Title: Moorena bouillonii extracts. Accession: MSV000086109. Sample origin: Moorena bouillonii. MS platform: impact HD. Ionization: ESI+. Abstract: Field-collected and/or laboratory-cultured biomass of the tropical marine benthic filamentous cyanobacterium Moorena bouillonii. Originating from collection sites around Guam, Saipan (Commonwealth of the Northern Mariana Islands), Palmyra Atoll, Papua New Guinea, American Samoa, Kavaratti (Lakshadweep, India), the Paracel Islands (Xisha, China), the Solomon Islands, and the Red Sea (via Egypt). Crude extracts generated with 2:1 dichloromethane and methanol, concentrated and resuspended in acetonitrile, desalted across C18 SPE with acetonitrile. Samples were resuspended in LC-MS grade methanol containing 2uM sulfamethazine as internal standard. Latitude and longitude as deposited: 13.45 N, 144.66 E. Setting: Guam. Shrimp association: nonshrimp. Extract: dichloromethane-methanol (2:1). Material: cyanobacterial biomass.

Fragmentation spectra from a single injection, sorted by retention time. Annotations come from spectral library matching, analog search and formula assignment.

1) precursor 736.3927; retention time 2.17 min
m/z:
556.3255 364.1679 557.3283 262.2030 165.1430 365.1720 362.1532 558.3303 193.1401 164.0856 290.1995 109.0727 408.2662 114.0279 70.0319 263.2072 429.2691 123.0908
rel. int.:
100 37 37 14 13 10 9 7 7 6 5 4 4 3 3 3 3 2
Formula only (level 4): C41H50FN9OS, [M+H]+.
Peaks:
164.0856 = C5H14N3OS+
364.1679 = C19H19FN7+

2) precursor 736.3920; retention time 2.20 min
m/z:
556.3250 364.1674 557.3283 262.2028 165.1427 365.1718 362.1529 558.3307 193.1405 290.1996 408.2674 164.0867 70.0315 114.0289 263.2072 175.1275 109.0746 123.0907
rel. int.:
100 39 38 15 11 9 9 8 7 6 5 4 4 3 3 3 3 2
Ion C41H48F2N9O2+; neutral C41H47F2N9O2, RDBE 22; structure open.
Peaks:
164.0867 = C10H11FN+
290.1996 = C12H25FN5O2+
364.1674 = C19H19FN7+
556.3250 = C34H40F2N5+

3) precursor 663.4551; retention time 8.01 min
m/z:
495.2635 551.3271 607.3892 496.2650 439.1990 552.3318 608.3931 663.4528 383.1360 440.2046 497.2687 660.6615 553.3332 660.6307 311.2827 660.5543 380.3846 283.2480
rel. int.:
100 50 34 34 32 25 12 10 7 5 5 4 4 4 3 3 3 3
Neutral formula C42H63O4P ([M+H]+); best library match Tris(2,4-di-tert-butylphenyl)phosphate, SMILES CC(C)(C)c1ccc(OP(=O)(Oc2ccc(C(C)(C)C)cc2C(C)(C)C)Oc2ccc(C(C)(C)C)cc2C(C)(C)C)c(C(C)(C)C)c1. Class: Organic acids and derivatives / Organic phosphoric acids and derivatives.
Peaks:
551.3271 = C34H48O4P+
607.3892 = C38H56O4P+ loss of C4H8
663.4528 = C42H64O4P+ (precursor)

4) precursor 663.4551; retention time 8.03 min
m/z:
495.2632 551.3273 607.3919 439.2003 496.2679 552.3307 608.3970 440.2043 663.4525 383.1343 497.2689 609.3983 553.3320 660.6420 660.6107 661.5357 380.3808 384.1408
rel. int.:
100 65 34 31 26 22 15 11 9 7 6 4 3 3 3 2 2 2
[M+H]+ of Tris(2,4-di-tert-butylphenyl)phosphate (C42H63O4P); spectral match. CC(C)(C)c1ccc(OP(=O)(Oc2ccc(C(C)(C)C)cc2C(C)(C)C)Oc2ccc(C(C)(C)C)cc2C(C)(C)C)c(C(C)(C)C)c1. (Organic acids and derivatives > Organic phosphoric acids and derivatives).
Peaks:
551.3273 = C34H48O4P+
607.3919 = C38H56O4P+ loss of C4H8
663.4525 = C42H64O4P+ (precursor)

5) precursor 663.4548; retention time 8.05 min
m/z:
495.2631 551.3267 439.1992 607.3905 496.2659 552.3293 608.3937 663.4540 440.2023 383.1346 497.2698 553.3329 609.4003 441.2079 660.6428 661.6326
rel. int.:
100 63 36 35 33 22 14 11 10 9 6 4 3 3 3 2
[M+H]+, C42H63O4P, CC(C)(C)c1ccc(OP(=O)(Oc2ccc(C(C)(C)C)cc2C(C)(C)C)Oc2ccc(C(C)(C)C)cc2C(C)(C)C)c(C(C)(C)C)c1, Tris(2,4-di-tert-butylphenyl)phosphate [level 2]. Compound class: Organic phosphoric acids and derivatives.
Peaks:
551.3267 = C34H48O4P+
607.3905 = C38H56O4P+ loss of C4H8
663.4540 = C42H64O4P+ (precursor)
